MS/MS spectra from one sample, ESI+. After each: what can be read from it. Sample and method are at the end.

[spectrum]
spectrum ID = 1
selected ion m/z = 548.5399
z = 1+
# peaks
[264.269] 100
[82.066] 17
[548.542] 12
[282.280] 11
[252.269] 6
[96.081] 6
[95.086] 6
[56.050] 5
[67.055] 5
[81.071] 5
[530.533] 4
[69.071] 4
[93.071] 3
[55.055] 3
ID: The ion is C36H70NO2+. Class: Sphingolipids. Elutes at 263 s.
Assigned peaks: m/z 56.050 C3H6N+; m/z 67.055 C5H7+; m/z 81.071 C6H9+; m/z 82.066 C5H8N+; m/z 95.086 C7H11+; m/z 96.081 C6H10N+; m/z 264.269 C18H34N+; m/z 282.280 C18H36NO+; m/z 530.533 C36H68NO+ (loss of H2O); m/z 548.542 precursor

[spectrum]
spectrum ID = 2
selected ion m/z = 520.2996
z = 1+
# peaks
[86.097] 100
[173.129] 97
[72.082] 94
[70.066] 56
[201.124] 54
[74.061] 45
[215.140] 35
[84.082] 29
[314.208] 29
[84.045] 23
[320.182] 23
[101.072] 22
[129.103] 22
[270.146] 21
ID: C22H42N5O9+; most likely C22H41N5O9 as [M+H]+. No structure assigned. Elutes at 128 s.
Assigned peaks: m/z 70.066 C4H8N+; m/z 72.082 C4H10N+; m/z 74.061 C3H8NO+; m/z 84.045 C4H6NO+; m/z 84.082 C5H10N+; m/z 86.097 C5H12N+; m/z 101.072 C4H9N2O+; m/z 129.103 C6H13N2O+; m/z 173.129 C8H17N2O2+; m/z 201.124 C9H17N2O3+; m/z 215.140 C10H19N2O3+; m/z 270.146 C12H20N3O4+; m/z 314.208 C15H28N3O4+

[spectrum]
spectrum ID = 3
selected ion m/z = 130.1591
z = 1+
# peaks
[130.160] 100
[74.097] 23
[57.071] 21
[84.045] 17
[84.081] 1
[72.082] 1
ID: The ion is C8H20N+. Class: Organonitrogen compounds. Elutes at 252 s.
Assigned peaks: m/z 57.071 C4H9+ (loss of C4H11N); m/z 74.097 C4H12N+ (loss of C4H8); m/z 130.160 precursor

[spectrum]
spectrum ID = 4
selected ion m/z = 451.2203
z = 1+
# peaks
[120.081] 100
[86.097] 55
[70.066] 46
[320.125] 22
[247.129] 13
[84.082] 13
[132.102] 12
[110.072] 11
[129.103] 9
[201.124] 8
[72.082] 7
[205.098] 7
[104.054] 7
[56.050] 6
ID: C21H31N4O7+; most likely C21H30N4O7 as [M+H]+. No structure assigned. Elutes at 139 s.
Assigned peaks: m/z 56.050 C3H6N+; m/z 70.066 C4H8N+; m/z 72.082 C4H10N+; m/z 84.082 C5H10N+; m/z 86.097 C5H12N+; m/z 110.072 C5H8N3+; m/z 120.081 C8H10N+; m/z 129.103 C6H13N2O+; m/z 132.102 C6H14NO2+; m/z 201.124 C9H17N2O3+; m/z 205.098 C11H13N2O2+; m/z 320.125 C15H18N3O5+ (loss of C6H13NO2)
Structure candidates for C21H30N4O7 [M+H]+, most likely first: CCC(C)C(NC(=O)C(CC(=O)O)NC(=O)CNC(=O)C(N)Cc1ccccc1)C(=O)O (in silico) 0.12; CC(C)CC(NC(=O)C(CC(=O)O)NC(=O)CNC(=O)C(N)Cc1ccccc1)C(=O)O (in silico) 0.03; other 0.85

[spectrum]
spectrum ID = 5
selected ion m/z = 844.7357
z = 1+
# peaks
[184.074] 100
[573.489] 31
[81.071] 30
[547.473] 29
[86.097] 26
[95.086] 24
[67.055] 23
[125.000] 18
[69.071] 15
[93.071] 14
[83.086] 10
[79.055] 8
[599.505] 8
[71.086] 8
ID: Formula only (level 4): ion C53H98NO6+; adduct uncertain. Elutes at 274 s.
Assigned peaks: m/z 67.055 C5H7+; m/z 69.071 C5H9+; m/z 71.086 C5H11+; m/z 79.055 C6H7+; m/z 81.071 C6H9+; m/z 83.086 C6H11+; m/z 86.097 C5H12N+; m/z 93.071 C7H9+; m/z 95.086 C7H11+; m/z 184.074 C9H12O4+•; m/z 547.473 C35H63O4+; m/z 573.489 C37H65O4+; m/z 599.505 C39H67O4+

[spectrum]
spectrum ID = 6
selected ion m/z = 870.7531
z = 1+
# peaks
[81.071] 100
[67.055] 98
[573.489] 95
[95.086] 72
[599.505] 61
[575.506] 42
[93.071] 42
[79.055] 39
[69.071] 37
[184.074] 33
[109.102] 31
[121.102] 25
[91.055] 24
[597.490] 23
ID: Level 3: TG 52:5 | C55H96O6 | [M+NH4]+. Elutes at 302 s.
Assigned peaks: m/z 67.055 C5H7+; m/z 69.071 C5H9+; m/z 79.055 C6H7+; m/z 81.071 C6H9+; m/z 91.055 C7H7+; m/z 93.071 C7H9+; m/z 95.086 C7H11+; m/z 109.102 C8H13+; m/z 121.102 C9H13+; m/z 573.489 C37H65O4+; m/z 575.506 C37H67O4+; m/z 597.490 C39H65O4+; m/z 599.505 C39H67O4+

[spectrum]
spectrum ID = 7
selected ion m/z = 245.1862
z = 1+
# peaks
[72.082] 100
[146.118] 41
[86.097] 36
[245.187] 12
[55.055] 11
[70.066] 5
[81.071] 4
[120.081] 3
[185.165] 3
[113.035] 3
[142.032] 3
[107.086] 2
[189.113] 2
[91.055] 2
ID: C12H25N2O3+; most likely C12H24N2O3 as [M+H]+. No structure assigned. Elutes at 141 s.
Assigned peaks: m/z 55.055 C4H7+ (loss of C8H18N2O3); m/z 70.066 C4H8N+ (loss of C8H17NO3); m/z 72.082 C4H10N+ (loss of C8H15NO3); m/z 86.097 C5H12N+ (loss of C7H13NO3); m/z 146.118 C7H16NO2+ (loss of C5H9NO); m/z 245.187 precursor

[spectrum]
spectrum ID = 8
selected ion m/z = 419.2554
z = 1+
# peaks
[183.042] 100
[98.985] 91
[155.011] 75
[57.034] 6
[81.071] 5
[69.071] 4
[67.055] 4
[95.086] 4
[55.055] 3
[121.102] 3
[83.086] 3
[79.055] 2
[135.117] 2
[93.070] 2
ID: The ion is C21H40O6P+. This ion alone may not settle the call. Elutes at 197 s.
Assigned peaks: m/z 57.034 C3H5O+; m/z 69.071 C5H9+; m/z 81.071 C6H9+; m/z 98.985 H4O4P+; m/z 155.011 C3H8O5P+; m/z 183.042 C5H12O5P+

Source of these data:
Source: Mus musculus
Instrument: Q Exactive Plus
Latitude and longitude as deposited: 35.19 N, 97.44 W
Health: healthy
Material: lung tissue
Treatment: uninfected control
Extract: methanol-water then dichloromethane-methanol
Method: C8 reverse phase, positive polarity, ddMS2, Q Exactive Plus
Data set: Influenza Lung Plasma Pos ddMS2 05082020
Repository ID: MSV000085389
